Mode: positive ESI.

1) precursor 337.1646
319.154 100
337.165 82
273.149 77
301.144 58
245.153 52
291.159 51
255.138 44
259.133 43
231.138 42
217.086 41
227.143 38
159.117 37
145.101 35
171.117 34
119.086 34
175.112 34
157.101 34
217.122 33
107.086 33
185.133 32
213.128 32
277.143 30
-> Ion formula C18H25O6+; adduct and structure open. RT 6.5 min.
Peak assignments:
107.086 C8H11+
119.086 C9H11+
157.101 C12H13+
159.117 C12H15+
171.117 C13H15+
175.112 C12H15O+
185.133 C14H17+
213.128 C15H17O+
217.086 C13H13O3+
217.122 C14H17O2+
227.143 C16H19O+
231.138 C15H19O2+
245.153 C16H21O2+ loss of C2H4O4
255.138 C17H19O2+ loss of CH6O4
259.133 C16H19O3+ loss of C2H6O3
273.149 C17H21O3+ loss of CH2O2 + H2O
277.143 C16H21O4+ loss of C2H4O2
291.159 C17H23O4+ loss of CH2O2
301.144 C18H21O4+ loss of 2 H2O
319.154 C18H23O5+ loss of H2O
337.165 precursor

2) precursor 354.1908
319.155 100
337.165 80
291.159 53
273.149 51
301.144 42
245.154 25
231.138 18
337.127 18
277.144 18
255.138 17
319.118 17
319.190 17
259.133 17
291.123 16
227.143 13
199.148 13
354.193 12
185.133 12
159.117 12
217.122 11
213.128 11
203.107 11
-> C18H28NO6+; most likely C18H24O6 as [M+NH4]+. No structure assigned. RT 6.5 min.
Peak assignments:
159.117 C12H15+
185.133 C14H17+
199.148 C15H19+
203.107 C13H15O2+
213.128 C15H17O+
217.122 C14H17O2+
227.143 C16H19O+
231.138 C15H19O2+
245.154 C16H21O2+
255.138 C17H19O2+ loss of CH9NO4
259.133 C16H19O3+ loss of C2H9NO3
273.149 C17H21O3+ loss of CH7NO3
277.144 C16H21O4+ loss of C2H7NO2
291.123 C16H19O5+ loss of C2H9NO
291.159 C17H23O4+ loss of CH5NO2
301.144 C18H21O4+ loss of 2 H2O + NH3
319.155 C18H23O5+ loss of H2O + NH3
337.165 C18H25O6+ loss of NH3
354.193 precursor

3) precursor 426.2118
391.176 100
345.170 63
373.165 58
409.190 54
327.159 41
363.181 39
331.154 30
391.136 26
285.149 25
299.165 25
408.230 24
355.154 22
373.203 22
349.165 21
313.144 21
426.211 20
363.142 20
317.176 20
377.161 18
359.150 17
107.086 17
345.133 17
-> C21H32NO8+; most likely C21H28O8 as [M+NH4]+. No structure assigned. RT 6.5 min.
Peak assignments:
107.086 C8H11+
285.149 C18H21O3+
299.165 C19H23O3+
313.144 C19H21O4+
317.176 C19H25O4+
327.159 C20H23O4+ loss of CH9NO4
331.154 C19H23O5+ loss of C2H9NO3
345.170 C20H25O5+ loss of CH7NO3
349.165 C19H25O6+ loss of C2H7NO2
355.154 C21H23O5+ loss of H9NO3
359.150 C20H23O6+ loss of CH9NO2
363.181 C20H27O6+ loss of CH5NO2
373.165 C21H25O6+ loss of 2 H2O + NH3
377.161 C20H25O7+ loss of CH7NO
391.176 C21H27O7+ loss of H2O + NH3
426.211 precursor

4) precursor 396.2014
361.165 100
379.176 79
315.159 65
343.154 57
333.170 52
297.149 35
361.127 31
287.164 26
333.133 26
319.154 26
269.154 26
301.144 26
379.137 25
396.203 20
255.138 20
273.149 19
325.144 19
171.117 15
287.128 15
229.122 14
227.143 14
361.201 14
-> C20H30NO7+; most likely C20H26O7 as [M+NH4]+. No structure assigned. RT 6.4 min.
Peak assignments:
171.117 C13H15+
229.122 C15H17O2+
255.138 C17H19O2+
269.154 C18H21O2+
273.149 C17H21O3+
287.128 C17H19O4+
287.164 C18H23O3+
297.149 C19H21O3+ loss of CH9NO4
301.144 C18H21O4+ loss of C2H9NO3
315.159 C19H23O4+ loss of CH7NO3
319.154 C18H23O5+ loss of C2H7NO2
325.144 C20H21O4+ loss of H9NO3
333.170 C19H25O5+ loss of CH5NO2
343.154 C20H23O5+ loss of 2 H2O + NH3
361.165 C20H25O6+ loss of H2O + NH3
379.176 C20H27O7+ loss of NH3
396.203 precursor

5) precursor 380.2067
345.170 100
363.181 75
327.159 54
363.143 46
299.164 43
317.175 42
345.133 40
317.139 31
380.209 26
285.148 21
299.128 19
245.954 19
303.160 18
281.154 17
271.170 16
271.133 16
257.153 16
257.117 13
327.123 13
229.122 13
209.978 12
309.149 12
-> C20H30NO6+; most likely C20H26O6 as [M+NH4]+. No structure assigned. RT 6.5 min.
Peak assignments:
229.122 C15H17O2+
271.133 C17H19O3+
271.170 C18H23O2+
281.154 C19H21O2+ loss of CH9NO4
285.148 C18H21O3+ loss of C2H9NO3
299.128 C18H19O4+ loss of C2H11NO2
299.164 C19H23O3+ loss of CH7NO3
303.160 C18H23O4+ loss of C2H7NO2
309.149 C20H21O3+ loss of H9NO3
317.139 C18H21O5+ loss of C2H9NO
317.175 C19H25O4+ loss of CH5NO2
327.159 C20H23O4+ loss of 2 H2O + NH3
345.170 C20H25O5+ loss of H2O + NH3
363.181 C20H27O6+ loss of NH3
380.209 precursor

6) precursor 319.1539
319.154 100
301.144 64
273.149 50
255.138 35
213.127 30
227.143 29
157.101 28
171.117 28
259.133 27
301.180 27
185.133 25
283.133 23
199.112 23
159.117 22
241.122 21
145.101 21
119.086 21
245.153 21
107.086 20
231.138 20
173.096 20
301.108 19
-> Ion formula C18H23O5+; adduct and structure open. Possibly formed in the source. RT 6.5 min.
Peak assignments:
107.086 C8H11+
119.086 C9H11+
157.101 C12H13+
159.117 C12H15+
171.117 C13H15+
173.096 C12H13O+
185.133 C14H17+
199.112 C14H15O+
213.127 C15H17O+
227.143 C16H19O+ loss of C2H4O4
231.138 C15H19O2+ loss of C3H4O3
241.122 C16H17O2+ loss of C2H6O3
255.138 C17H19O2+ loss of CH2O2 + H2O
259.133 C16H19O3+ loss of C2H4O2
273.149 C17H21O3+ loss of CH2O2
283.133 C18H19O3+ loss of 2 H2O
301.144 C18H21O4+ loss of H2O
319.154 precursor

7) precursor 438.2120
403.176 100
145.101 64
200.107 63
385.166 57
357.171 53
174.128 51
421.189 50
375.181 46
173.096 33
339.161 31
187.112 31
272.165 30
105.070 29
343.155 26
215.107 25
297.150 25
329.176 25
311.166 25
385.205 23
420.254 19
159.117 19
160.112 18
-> Ion formula C22H32NO8+; adduct and structure open. RT 6.5 min.
Peak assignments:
105.070 C8H9+
159.117 C12H15+
160.112 C11H14N+
173.096 C12H13O+
174.128 C12H16N+
187.112 C13H15O+
200.107 C13H14NO+
215.107 C14H15O2+
272.165 C17H22NO2+
329.176 C20H25O4+
339.161 C21H23O4+ loss of CH9NO4
343.155 C20H23O5+ loss of C2H9NO3
357.171 C21H25O5+ loss of CH7NO3
375.181 C21H27O6+ loss of CH5NO2
385.166 C22H25O6+ loss of 2 H2O + NH3
403.176 C22H27O7+ loss of H2O + NH3

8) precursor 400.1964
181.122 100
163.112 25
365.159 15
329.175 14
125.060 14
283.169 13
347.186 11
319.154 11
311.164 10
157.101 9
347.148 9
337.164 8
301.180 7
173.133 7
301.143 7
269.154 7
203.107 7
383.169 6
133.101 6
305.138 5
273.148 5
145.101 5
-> C19H30NO8+; most likely C19H26O8 as [M+NH4]+. No structure assigned. RT 6.4 min.
Peak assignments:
125.060 C7H9O2+
157.101 C12H13+
163.112 C11H15O+
173.133 C13H17+
181.122 C11H17O2+
203.107 C13H15O2+
269.154 C18H21O2+
273.148 C17H21O3+
301.143 C18H21O4+ loss of CH9NO4
305.138 C17H21O5+ loss of C2H9NO3
319.154 C18H23O5+ loss of CH7NO3
337.164 C18H25O6+ loss of CH5NO2

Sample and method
Source given for the study: environmental samples
MS platform: Q Exactive
Preparation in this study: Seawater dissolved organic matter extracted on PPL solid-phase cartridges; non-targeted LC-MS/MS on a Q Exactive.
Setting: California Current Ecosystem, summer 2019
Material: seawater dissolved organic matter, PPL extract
Extract: PPL solid-phase extraction
Project: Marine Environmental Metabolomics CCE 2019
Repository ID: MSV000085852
